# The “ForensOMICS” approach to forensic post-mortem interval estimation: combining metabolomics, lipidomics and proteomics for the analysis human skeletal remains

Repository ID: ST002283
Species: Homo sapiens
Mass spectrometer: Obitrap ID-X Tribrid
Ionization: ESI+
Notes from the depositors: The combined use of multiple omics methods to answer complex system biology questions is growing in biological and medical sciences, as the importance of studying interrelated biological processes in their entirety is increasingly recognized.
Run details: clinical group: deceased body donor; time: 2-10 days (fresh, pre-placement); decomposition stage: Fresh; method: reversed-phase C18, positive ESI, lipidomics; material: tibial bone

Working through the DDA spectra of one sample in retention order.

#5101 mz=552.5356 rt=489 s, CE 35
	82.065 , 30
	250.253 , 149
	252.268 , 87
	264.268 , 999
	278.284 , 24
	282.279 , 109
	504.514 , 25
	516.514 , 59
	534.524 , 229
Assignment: [M+H]+ of Cer 18:1;O2/17:0, C35H69NO3 (rule-based lipid annotation).
Fragment ions: 250.253: C17H32N+; 252.268: C17H34N+; 264.268: C18H34N+; 282.279: C18H36NO+; 516.514: C35H66NO+ (loss of 2 H2O); 534.524: C35H68NO2+ (loss of H2O)

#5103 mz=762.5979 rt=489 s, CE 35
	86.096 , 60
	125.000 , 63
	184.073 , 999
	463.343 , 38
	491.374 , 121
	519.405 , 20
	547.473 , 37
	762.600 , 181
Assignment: PC 34:0, C42H84NO8P, [M+H]+; phosphatidylcholine by its class-specific fragments.
Fragment ions: 86.096: C5H12N+; 125.000: C2H6O4P+; 184.073: C5H15NO4P+; 762.600: C42H85NO8P+ (precursor)

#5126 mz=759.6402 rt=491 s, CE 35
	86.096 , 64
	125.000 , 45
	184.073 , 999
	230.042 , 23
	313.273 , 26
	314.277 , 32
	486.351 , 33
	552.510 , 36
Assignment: Lipid: SM 38:1;O2 (C43H87N2O6P, [M+H]+).
Fragment ions: 86.096: C5H12N+; 125.000: C2H6O4P+; 184.073: C5H15NO4P+

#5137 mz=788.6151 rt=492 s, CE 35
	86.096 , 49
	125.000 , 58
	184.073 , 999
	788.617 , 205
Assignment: Lipid PC 36:1 (C44H86NO8P, [M+H]+); chains and positions are not fixed. Confidence 0.95.
Fragment ions: 86.096: C5H12N+; 125.000: C2H6O4P+; 184.073: C5H15NO4P+; 788.617: C44H87NO8P+ (precursor)

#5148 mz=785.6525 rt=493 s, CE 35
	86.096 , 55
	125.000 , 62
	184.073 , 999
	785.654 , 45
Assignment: Lipid SM 40:2;O2 (C45H89N2O6P, [M+H]+); chains and positions are not fixed. Confidence 0.97.
Fragment ions: 86.096: C5H12N+; 125.000: C2H6O4P+; 184.073: C5H15NO4P+; 785.654: C45H90N2O6P+ (precursor)

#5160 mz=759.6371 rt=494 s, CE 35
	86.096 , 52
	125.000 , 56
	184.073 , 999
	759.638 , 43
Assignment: Likely formula C43H87N2O6P ([M+H]+, ion C43H88N2O6P+). Class: Sphingolipids. Confidence 0.97.
Fragment ions: 86.096: C5H12N+; 125.000: C2H6O4P+; 184.073: C5H15NO4P+; 759.638: C43H88N2O6P+ (precursor)

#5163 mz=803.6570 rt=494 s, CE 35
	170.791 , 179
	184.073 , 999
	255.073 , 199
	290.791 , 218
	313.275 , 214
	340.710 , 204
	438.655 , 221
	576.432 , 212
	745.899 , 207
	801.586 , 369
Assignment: No confident match or formula.

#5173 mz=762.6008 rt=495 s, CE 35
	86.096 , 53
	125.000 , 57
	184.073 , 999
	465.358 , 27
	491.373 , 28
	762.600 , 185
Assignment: Fragments are those of a phosphatidylcholine. Mass fits PC 34:0, C42H84NO8P, as [M+H]+. Sum composition; the individual chains are not resolved.
Fragment ions: 86.096: C5H12N+; 125.000: C2H6O4P+; 184.073: C5H15NO4P+; 762.600: C42H85NO8P+ (precursor)

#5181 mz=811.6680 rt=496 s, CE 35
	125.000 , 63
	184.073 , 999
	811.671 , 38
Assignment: Lipid: SM 42:3;O2 (C47H91N2O6P, [M+H]+).
Fragment ions: 125.000: C2H6O4P+; 184.073: C5H15NO4P+; 811.671: C47H92N2O6P+ (precursor)

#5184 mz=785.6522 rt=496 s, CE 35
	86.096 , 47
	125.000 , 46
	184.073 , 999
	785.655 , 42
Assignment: Lipid SM 40:2;O2 (C45H89N2O6P, [M+H]+); chains and positions are not fixed. Confidence 0.96.
Fragment ions: 86.096: C5H12N+; 125.000: C2H6O4P+; 184.073: C5H15NO4P+; 785.655: C45H90N2O6P+ (precursor)

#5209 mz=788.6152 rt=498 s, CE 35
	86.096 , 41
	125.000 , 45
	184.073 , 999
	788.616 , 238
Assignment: Lipid PC 36:1 (C44H86NO8P, [M+H]+); chains and positions are not fixed. Confidence 0.95.
Fragment ions: 86.096: C5H12N+; 125.000: C2H6O4P+; 184.073: C5H15NO4P+; 788.616: C44H87NO8P+ (precursor)

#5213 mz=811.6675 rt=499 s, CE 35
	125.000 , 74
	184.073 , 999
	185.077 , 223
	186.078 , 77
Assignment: [M+H]+ of SM 42:3;O2, C47H91N2O6P (rule-based lipid annotation). Sum composition; the individual chains are not resolved.
Fragment ions: 125.000: C2H6O4P+; 184.073: C5H15NO4P+

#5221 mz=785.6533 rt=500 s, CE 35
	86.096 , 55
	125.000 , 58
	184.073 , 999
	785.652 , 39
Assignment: Lipid SM 40:2;O2 (C45H89N2O6P, [M+H]+); chains and positions are not fixed. Confidence 0.97.
Fragment ions: 86.096: C5H12N+; 125.000: C2H6O4P+; 184.073: C5H15NO4P+; 785.652: C45H90N2O6P+ (precursor)

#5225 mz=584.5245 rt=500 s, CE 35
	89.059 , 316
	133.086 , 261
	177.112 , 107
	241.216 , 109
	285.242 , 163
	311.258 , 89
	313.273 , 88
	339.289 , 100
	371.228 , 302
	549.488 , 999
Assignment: Likely formula C35H66O5 ([M+NH4]+, ion C35H70NO5+). Confidence 0.99.
Fragment ions: 241.216: C15H29O2+; 285.242: C17H33O3+; 311.258: C19H35O3+; 313.273: C19H37O3+; 339.289: C21H39O3+; 549.488: C35H65O4+ (loss of H2O + NH3)

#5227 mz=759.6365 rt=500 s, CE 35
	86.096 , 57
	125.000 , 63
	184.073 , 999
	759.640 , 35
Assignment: Likely formula C43H87N2O6P ([M+H]+, ion C43H88N2O6P+). Confidence 0.97.
Fragment ions: 86.096: C5H12N+; 125.000: C2H6O4P+; 184.073: C5H15NO4P+; 759.640: C43H88N2O6P+ (precursor)

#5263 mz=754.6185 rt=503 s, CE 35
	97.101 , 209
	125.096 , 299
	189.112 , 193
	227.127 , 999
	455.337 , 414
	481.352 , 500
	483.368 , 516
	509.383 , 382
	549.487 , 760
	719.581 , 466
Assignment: The ion is C44H84NO8+. Class: Glycerolipids. Confidence 0.95.
Fragment ions: 97.101: C7H13+; 125.096: C8H13O+; 189.112: C9H17O4+; 227.127: C12H19O4+; 455.337: C26H47O6+; 481.352: C28H49O6+; 483.368: C28H51O6+; 509.383: C30H53O6+; 549.487: C35H65O4+; 719.581: C44H79O7+ (loss of H2O + NH3)

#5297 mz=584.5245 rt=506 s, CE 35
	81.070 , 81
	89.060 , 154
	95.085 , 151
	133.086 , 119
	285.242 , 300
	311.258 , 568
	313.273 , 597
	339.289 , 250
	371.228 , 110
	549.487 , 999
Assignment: Lipid: DG 32:1 (C35H66O5, [M+NH4]+). Only the total of carbons and double bonds is known.
Fragment ions: 81.070: C6H9+; 95.085: C7H11+; 285.242: C17H33O3+; 311.258: C19H35O3+; 313.273: C19H37O3+; 339.289: C21H39O3+; 549.487: C35H65O4+ (loss of H2O + NH3)

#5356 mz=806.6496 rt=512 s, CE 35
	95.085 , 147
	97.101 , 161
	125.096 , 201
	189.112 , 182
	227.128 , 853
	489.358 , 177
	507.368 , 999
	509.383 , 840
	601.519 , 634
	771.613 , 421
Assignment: Ion formula probably C48H88NO8+.
Fragment ions: 95.085: C7H11+; 97.101: C7H13+; 125.096: C8H13O+; 189.112: C9H17O4+; 227.128: C12H19O4+; 489.358: C30H49O5+; 507.368: C30H51O6+; 509.383: C30H53O6+; 601.519: C39H69O4+; 771.613: C48H83O7+ (loss of H2O + NH3)

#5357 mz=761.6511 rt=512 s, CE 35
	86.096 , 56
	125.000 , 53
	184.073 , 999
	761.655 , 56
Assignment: SM 38:0;O2, C43H89N2O6P, [M+H]+; sphingomyelin by its class-specific fragments. Sum composition; the individual chains are not resolved.
Fragment ions: 86.096: C5H12N+; 125.000: C2H6O4P+; 184.073: C5H15NO4P+; 761.655: C43H90N2O6P+ (precursor)

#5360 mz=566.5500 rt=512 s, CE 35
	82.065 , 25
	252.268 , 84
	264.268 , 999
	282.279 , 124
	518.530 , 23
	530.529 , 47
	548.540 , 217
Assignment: Level 3: Cer 18:1;O2/18:0 | C36H71NO3 | [M+H]+. Double-bond positions are not determined.
Fragment ions: 252.268: C17H34N+; 264.268: C18H34N+; 282.279: C18H36NO+; 530.529: C36H68NO+ (loss of 2 H2O); 548.540: C36H70NO2+ (loss of H2O)

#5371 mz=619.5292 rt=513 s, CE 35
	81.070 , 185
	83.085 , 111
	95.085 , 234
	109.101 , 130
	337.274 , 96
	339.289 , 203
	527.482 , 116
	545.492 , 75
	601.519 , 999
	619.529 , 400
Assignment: The ion is C39H71O5+. Confidence 0.96.
Fragment ions: 81.070: C6H9+; 83.085: C6H11+; 95.085: C7H11+; 109.101: C8H13+; 337.274: C21H37O3+; 339.289: C21H39O3+; 527.482: C36H63O2+ (loss of C3H8O3); 545.492: C36H65O3+ (loss of C3H6O2); 601.519: C39H69O4+ (loss of H2O); 619.529: C39H71O5+ (precursor)

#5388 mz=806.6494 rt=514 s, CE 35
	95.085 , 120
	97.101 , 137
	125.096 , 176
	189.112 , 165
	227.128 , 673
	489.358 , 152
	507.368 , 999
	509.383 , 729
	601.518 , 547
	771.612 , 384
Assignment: Ion formula probably C48H88NO8+.
Fragment ions: 95.085: C7H11+; 97.101: C7H13+; 125.096: C8H13O+; 189.112: C9H17O4+; 227.128: C12H19O4+; 489.358: C30H49O5+; 507.368: C30H51O6+; 509.383: C30H53O6+; 601.518: C39H69O4+; 771.612: C48H83O7+ (loss of H2O + NH3)

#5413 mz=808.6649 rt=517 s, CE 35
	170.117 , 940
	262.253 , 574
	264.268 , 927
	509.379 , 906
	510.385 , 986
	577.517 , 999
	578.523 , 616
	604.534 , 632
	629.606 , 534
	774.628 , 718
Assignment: HexCer 42:3;O2, C48H89NO8, [M+H]+; hexosylceramide by its class-specific fragments.
Fragment ions: 170.117: C9H16NO2+; 262.253: C18H32N+; 264.268: C18H34N+; 577.517: C37H69O4+; 629.606: C39H81O5+ (loss of C9H9NO3)

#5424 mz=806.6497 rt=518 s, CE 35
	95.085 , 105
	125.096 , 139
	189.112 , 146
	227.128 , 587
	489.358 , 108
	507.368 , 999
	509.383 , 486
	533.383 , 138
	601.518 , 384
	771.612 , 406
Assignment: Ion formula probably C48H88NO8+.
Fragment ions: 95.085: C7H11+; 125.096: C8H13O+; 189.112: C9H17O4+; 227.128: C12H19O4+; 489.358: C30H49O5+; 507.368: C30H51O6+; 509.383: C30H53O6+; 533.383: C32H53O6+; 601.518: C39H69O4+; 771.612: C48H83O7+ (loss of H2O + NH3)

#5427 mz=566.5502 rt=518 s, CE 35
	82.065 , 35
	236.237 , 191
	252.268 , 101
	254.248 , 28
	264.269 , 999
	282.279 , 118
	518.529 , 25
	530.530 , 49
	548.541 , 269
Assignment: Level 3: Cer 18:1;O2/18:0 | C36H71NO3 | [M+H]+.
Fragment ions: 236.237: C16H30N+; 252.268: C17H34N+; 264.269: C18H34N+; 282.279: C18H36NO+; 530.530: C36H68NO+ (loss of 2 H2O); 548.541: C36H70NO2+ (loss of H2O)

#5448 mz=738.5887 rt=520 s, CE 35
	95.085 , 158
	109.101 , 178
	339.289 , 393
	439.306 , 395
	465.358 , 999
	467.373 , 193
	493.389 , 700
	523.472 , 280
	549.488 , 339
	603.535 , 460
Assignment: Ion formula probably C43H80NO8+.
Fragment ions: 95.085: C7H11+; 109.101: C8H13+; 339.289: C21H39O3+; 439.306: C25H43O6+; 465.358: C28H49O5+; 467.373: C28H51O5+; 493.389: C30H53O5+; 523.472: C33H63O4+; 549.488: C35H65O4+ (loss of C8H15NO4); 603.535: C39H71O4+ (loss of C4H9NO4)

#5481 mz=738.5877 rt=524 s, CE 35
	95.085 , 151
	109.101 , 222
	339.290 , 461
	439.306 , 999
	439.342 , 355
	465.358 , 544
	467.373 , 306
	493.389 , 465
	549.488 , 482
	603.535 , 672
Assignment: Ion formula probably C43H80NO8+.
Fragment ions: 95.085: C7H11+; 109.101: C8H13+; 339.290: C21H39O3+; 439.306: C25H43O6+; 439.342: C26H47O5+; 465.358: C28H49O5+; 467.373: C28H51O5+; 493.389: C30H53O5+; 549.488: C35H65O4+ (loss of C8H15NO4); 603.535: C39H71O4+ (loss of C4H9NO4)

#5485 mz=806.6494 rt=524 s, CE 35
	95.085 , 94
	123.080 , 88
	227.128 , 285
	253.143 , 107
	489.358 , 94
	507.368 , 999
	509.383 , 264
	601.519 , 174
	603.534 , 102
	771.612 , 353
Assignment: Ion formula probably C48H88NO8+.
Fragment ions: 95.085: C7H11+; 123.080: C8H11O+; 227.128: C12H19O4+; 253.143: C14H21O4+; 489.358: C30H49O5+; 507.368: C30H51O6+; 509.383: C30H53O6+; 601.519: C39H69O4+; 603.534: C39H71O4+; 771.612: C48H83O7+ (loss of H2O + NH3)

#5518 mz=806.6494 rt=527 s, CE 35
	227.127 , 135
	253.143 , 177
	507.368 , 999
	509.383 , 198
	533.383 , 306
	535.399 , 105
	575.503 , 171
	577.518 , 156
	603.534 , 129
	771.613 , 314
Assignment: Ion formula probably C48H88NO8+.
Fragment ions: 227.127: C12H19O4+; 253.143: C14H21O4+; 507.368: C30H51O6+; 509.383: C30H53O6+; 533.383: C32H53O6+; 535.399: C32H55O6+; 575.503: C37H67O4+; 577.518: C37H69O4+; 603.534: C39H71O4+; 771.613: C48H83O7+ (loss of H2O + NH3)

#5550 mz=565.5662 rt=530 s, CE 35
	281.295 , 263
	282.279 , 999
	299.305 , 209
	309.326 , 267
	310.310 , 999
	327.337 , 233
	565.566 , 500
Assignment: The ion is C36H73N2O2+. Confidence 1.00.
Fragment ions: 281.295: C18H37N2+; 282.279: C18H36NO+; 299.305: C18H39N2O+; 309.326: C20H41N2+; 310.310: C20H40NO+; 327.337: C20H43N2O+; 565.566: C36H73N2O2+ (precursor)

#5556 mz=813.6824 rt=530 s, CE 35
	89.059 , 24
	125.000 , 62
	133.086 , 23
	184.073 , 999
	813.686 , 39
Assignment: Lipid SM 42:2;O2 (C47H93N2O6P, [M+H]+); chains and positions are not fixed. Confidence 0.95.
Fragment ions: 125.000: C2H6O4P+; 184.073: C5H15NO4P+; 813.686: C47H94N2O6P+ (precursor)

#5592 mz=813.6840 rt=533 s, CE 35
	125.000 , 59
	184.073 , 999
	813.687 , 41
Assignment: Likely formula C47H93N2O6P ([M+H]+, ion C47H94N2O6P+). Class: Sphingolipids. Confidence 0.93.
Fragment ions: 125.000: C2H6O4P+; 184.073: C5H15NO4P+; 813.687: C47H94N2O6P+ (precursor)

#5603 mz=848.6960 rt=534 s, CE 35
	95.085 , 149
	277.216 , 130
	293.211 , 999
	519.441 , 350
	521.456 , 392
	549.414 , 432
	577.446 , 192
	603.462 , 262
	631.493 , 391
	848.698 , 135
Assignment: Formula C51H90O8 ([M+NH4]+), rings plus double bonds: 7. No structure assigned.
Fragment ions: 95.085: C7H11+; 277.216: C18H29O2+; 293.211: C18H29O3+; 519.441: C33H59O4+; 521.456: C33H61O4+; 549.414: C33H57O6+; 577.446: C35H61O6+; 603.462: C37H63O6+; 631.493: C39H67O6+; 848.698: C51H94NO8+ (precursor)

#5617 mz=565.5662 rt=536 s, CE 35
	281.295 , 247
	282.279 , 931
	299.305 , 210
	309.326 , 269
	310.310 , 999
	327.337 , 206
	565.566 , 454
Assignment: The ion is C36H73N2O2+. Class: Fatty Acyls. Confidence 1.00.
Fragment ions: 281.295: C18H37N2+; 282.279: C18H36NO+; 299.305: C18H39N2O+; 309.326: C20H41N2+; 310.310: C20H40NO+; 327.337: C20H43N2O+; 565.566: C36H73N2O2+ (precursor)

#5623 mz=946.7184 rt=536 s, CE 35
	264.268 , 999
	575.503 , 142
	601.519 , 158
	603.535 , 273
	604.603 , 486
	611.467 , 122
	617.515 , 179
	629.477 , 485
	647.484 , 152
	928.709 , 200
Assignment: Likely formula C52H99NO13 ([M+H]+, ion C52H100NO13+). Class: Sphingolipids. Confidence 0.92.
Fragment ions: 264.268: C18H34N+; 575.503: C37H67O4+; 603.535: C39H71O4+; 604.603: C40H78NO2+; 928.709: C52H98NO12+ (loss of H2O)

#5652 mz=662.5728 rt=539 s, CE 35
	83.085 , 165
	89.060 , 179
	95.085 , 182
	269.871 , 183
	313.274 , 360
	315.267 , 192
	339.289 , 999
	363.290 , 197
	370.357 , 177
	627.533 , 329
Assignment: Lipid: DG 38:4 (C41H72O5, [M+NH4]+).
Fragment ions: 83.085: C6H11+; 95.085: C7H11+; 313.274: C19H37O3+; 315.267: C22H35O+; 339.289: C21H39O3+; 363.290: C23H39O3+; 627.533: C41H71O4+ (loss of H2O + NH3)

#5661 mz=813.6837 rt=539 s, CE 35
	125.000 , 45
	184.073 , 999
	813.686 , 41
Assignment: Likely formula C47H93N2O6P ([M+H]+, ion C47H94N2O6P+). Class: Sphingolipids. Confidence 0.95.
Fragment ions: 125.000: C2H6O4P+; 184.073: C5H15NO4P+; 813.686: C47H94N2O6P+ (precursor)

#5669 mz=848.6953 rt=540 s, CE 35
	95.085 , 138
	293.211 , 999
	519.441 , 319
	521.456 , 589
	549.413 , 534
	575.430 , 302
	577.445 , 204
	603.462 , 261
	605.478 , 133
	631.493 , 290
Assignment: Level 4: C51H90O8 | [M+NH4]+.
Fragment ions: 95.085: C7H11+; 293.211: C18H29O3+; 519.441: C33H59O4+; 521.456: C33H61O4+; 549.413: C33H57O6+; 575.430: C35H59O6+; 577.445: C35H61O6+; 603.462: C37H63O6+; 605.478: C37H65O6+; 631.493: C39H67O6+
